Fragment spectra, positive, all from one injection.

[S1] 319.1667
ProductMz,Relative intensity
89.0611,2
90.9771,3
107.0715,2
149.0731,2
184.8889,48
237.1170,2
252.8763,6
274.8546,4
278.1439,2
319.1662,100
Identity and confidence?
Not annotated. RT = 467 s

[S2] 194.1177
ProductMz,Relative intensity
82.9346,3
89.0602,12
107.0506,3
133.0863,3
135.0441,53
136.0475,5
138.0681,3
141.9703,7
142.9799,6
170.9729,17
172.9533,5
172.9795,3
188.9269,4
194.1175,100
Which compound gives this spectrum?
Ion formula C11H16NO2+; adduct and structure open. Estimated probability 0.90. RT = 508 s.
Peak formulas, by exact mass: m/z 194.1175 C11H16NO2+ precursor; m/z 135.0441 C8H7O2+ (loss of C3H9N)

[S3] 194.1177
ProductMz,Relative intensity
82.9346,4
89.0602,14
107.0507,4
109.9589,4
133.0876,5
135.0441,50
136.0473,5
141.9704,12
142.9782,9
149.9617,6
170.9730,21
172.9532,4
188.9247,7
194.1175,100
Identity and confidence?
Ion formula C11H16NO2+; adduct and structure open. Estimated probability 0.90. RT = 502 s.
Peak formulas, by exact mass: m/z 194.1175 C11H16NO2+ precursor; m/z 135.0441 C8H7O2+ (loss of C3H9N)

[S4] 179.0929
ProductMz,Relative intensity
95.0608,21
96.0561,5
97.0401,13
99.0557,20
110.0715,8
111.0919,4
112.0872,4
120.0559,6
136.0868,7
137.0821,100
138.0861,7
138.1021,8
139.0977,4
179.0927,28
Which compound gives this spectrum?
Ion formula C8H11N4O+; adduct and structure open. Estimated probability 0.96. RT = 460 s.
Peak formulas, by exact mass: m/z 179.0927 C8H11N4O+ precursor; m/z 137.0821 C6H9N4+ (loss of C2H2O); m/z 136.0868 C7H10N3+ (loss of HNCO); m/z 120.0559 C6H6N3+ (loss of C2H5NO); m/z 110.0715 C5H8N3+ (loss of C3H3NO); m/z 99.0557 C4H7N2O+ (loss of C4H4N2); m/z 97.0401 C4H5N2O+ (loss of C4H6N2); m/z 96.0561 C4H6N3+ (loss of C4H5NO); m/z 95.0608 C5H7N2+ (loss of C3H4N2O)

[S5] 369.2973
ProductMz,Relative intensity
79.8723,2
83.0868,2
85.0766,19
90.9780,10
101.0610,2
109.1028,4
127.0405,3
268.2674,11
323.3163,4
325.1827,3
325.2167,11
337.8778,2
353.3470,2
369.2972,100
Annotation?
No confident match or formula. RT = 460 s

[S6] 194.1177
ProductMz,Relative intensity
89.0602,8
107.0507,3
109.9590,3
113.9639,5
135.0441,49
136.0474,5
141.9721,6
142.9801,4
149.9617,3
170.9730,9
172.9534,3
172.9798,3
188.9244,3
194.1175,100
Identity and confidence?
Ion formula C11H16NO2+; adduct and structure open. Estimated probability 0.90. RT = 492 s.
Peak formulas, by exact mass: m/z 194.1175 C11H16NO2+ precursor; m/z 135.0441 C8H7O2+ (loss of C3H9N)

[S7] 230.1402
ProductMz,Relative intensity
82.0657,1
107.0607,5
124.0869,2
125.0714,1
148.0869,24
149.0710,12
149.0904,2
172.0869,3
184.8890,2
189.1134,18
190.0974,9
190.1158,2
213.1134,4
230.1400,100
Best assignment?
Ion formula C12H16N5+; adduct and structure open. Estimated probability 0.94. RT = 466 s.
Peak formulas, by exact mass: m/z 230.1400 C12H16N5+ precursor; m/z 213.1134 C12H13N4+ (loss of NH3); m/z 189.1134 C10H13N4+ (loss of C2H3N); m/z 172.0869 C10H10N3+ (loss of C2H6N2); m/z 148.0869 C8H10N3+ (loss of C4H6N2); m/z 124.0869 C6H10N3+; m/z 107.0607 C6H7N2+

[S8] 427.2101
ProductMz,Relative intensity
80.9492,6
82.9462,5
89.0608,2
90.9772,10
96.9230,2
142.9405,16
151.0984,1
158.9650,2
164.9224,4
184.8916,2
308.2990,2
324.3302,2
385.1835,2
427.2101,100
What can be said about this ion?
Unassigned. RT = 467 s

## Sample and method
Organism or sample type: Homo sapiens
Acquired on: Q Exactive
Preparation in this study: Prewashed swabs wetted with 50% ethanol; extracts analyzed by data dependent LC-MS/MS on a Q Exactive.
This injection: material: skin and surface swab; extract: 50% ethanol swab
Data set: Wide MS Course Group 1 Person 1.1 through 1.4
